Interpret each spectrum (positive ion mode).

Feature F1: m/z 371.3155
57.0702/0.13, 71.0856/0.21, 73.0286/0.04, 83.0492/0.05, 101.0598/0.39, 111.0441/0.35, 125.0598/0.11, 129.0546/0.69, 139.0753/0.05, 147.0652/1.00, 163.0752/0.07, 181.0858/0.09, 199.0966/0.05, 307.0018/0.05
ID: C22H42O4, [M+H]+: Di(2-ethylhexyl) adipate or an isomer (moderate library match). O(CC(CC)CCCC)C(=O)CCCCC(=O)OCC(CC)CCCC. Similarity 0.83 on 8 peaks. Retention 1.4 min.
Annotated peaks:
57.0702 C4H9+
71.0856 C5H11+
101.0598 C5H9O2+
111.0441 C6H7O2+
129.0546 C6H9O3+
147.0652 C6H11O4+

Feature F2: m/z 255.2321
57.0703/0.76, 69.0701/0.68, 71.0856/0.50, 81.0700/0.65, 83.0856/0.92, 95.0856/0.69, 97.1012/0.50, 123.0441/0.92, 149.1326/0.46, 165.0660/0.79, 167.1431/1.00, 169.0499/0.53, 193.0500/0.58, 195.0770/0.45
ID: Composition C16H31O2+; not identified further. Estimated probability 1.00. Retention 1.5 min.
Annotated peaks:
57.0703 C4H9+
69.0701 C5H9+
71.0856 C5H11+
81.0700 C6H9+
83.0856 C6H11+
95.0856 C7H11+
97.1012 C7H13+
167.1431 C11H19O+

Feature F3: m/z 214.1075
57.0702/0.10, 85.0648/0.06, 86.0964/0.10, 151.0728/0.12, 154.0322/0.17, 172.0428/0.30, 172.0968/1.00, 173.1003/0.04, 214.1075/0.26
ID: Composition C10H16NO4+; not identified further. Estimated probability 1.00. Retention 1.4 min.
Annotated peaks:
57.0702 C4H9+
85.0648 C5H9O+
86.0964 C5H12N+
172.0968 C8H14NO3+
214.1075 C10H16NO4+ precursor

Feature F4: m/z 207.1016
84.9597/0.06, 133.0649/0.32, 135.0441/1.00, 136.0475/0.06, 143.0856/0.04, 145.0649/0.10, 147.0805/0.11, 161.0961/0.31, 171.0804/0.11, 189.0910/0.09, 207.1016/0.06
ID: Composition C12H15O3+; not identified further. Estimated probability 1.00. Retention 1.4 min.
Annotated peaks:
133.0649 C9H9O+
135.0441 C8H7O2+
143.0856 C11H11+
145.0649 C10H9O+
147.0805 C10H11O+
161.0961 C11H13O+
171.0804 C12H11O+
189.0910 C12H13O2+
207.1016 C12H15O3+ precursor
Ranked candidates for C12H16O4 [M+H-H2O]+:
1-(1,3-Dihydro-4-hydroxy-1-isobenzofuran, CC(O)C(O)CC1OCc2c(O)cccc21 (0.10)
something else (0.90)

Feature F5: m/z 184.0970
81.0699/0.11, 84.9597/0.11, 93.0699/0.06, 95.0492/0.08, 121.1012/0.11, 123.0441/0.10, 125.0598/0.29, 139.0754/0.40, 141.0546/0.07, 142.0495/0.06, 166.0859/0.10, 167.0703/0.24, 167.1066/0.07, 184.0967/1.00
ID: Likely formula C9H13NO3 ([M+H]+, ion C9H14NO3+). Estimated probability 0.92. Retention 1.4 min.
Annotated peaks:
81.0699 C6H9+
93.0699 C7H9+
95.0492 C6H7O+
123.0441 C7H7O2+
125.0598 C7H9O2+
139.0754 C8H11O2+
141.0546 C7H9O3+
142.0495 C6H8NO3+
166.0859 C9H12NO2+
167.0703 C9H11O3+
184.0967 C9H14NO3+ precursor
Ranked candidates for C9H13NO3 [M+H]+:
3-Aipta, CC(=O)C1=C(O)C(C(C)C)NC1=O (0.20)
something else (0.80)

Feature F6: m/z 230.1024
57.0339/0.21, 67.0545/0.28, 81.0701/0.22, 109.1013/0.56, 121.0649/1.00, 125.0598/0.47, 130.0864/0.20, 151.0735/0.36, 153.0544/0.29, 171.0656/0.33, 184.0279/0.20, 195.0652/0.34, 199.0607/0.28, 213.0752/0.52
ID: Composition C10H16NO5+; not identified further. Estimated probability 1.00. Retention 1.5 min.
Annotated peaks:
57.0339 C3H5O+
67.0545 C5H7+
81.0701 C6H9+
109.1013 C8H13+
121.0649 C8H9O+
125.0598 C7H9O2+
153.0544 C8H9O3+
171.0656 C8H11O4+
195.0652 C10H11O4+
199.0607 C9H11O5+
213.0752 C10H13O5+

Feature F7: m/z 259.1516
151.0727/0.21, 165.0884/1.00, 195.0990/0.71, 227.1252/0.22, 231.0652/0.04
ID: Likely formula C9H18N6O3 ([M+H]+, ion C9H19N6O3+). Likely class: Triazines. Estimated probability 0.97. Retention 1.4 min.
Annotated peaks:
165.0884 C6H9N6+
195.0990 C7H11N6O+
227.1252 C8H15N6O2+
Ranked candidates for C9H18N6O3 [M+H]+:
COCNc1nc(NCOC)nc(NCOC)n1 (0.45)
COCNc1nc(N)nc(N(COC)COC)n1 (0.24)
something else (0.31)

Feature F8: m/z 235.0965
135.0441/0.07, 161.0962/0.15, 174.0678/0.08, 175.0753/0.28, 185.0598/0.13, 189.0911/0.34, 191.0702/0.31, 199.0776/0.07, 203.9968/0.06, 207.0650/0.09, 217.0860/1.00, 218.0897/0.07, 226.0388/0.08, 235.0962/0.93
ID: Likely formula C13H14O4 ([M+H]+, ion C13H15O4+). Estimated probability 0.82. Retention 1.5 min.
Annotated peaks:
135.0441 C8H7O2+
161.0962 C11H13O+
175.0753 C11H11O2+
185.0598 C12H9O2+
189.0911 C12H13O2+
191.0702 C11H11O3+
207.0650 C11H11O4+
217.0860 C13H13O3+
235.0962 C13H15O4+ precursor

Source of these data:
Organism: Alternaria
Mass spectrometer: Q Exactive
Time: 3 weeks
Method: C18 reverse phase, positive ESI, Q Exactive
Extract: ethyl acetate
Material: fungal culture extract
Title: Chemical and Genetic Fungal Diversity
